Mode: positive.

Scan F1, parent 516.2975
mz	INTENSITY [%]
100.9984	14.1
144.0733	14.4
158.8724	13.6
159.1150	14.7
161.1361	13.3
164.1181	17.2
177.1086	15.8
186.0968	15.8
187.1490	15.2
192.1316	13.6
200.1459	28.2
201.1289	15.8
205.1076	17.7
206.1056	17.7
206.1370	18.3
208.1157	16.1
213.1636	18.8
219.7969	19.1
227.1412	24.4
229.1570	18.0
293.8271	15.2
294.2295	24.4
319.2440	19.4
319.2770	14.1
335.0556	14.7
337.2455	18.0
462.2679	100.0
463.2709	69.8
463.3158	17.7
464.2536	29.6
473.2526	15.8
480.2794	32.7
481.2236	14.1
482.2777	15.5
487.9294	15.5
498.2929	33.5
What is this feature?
Ion formula C26H46NO7S+; adduct and structure open. Confidence 0.93. Elutes at 26.6 min.

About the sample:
Sample origin: Mus musculus
MS platform: maXis
Study design: Mass spectrometry of mouse samples from a maternal immune stimulation model of autism. Samples cover feces, intestine, cecum, brain and serum, plus plant feed and control runs.
Material: serum
Project: Autism MIA mouse model 20140808
Keywords: proteomics
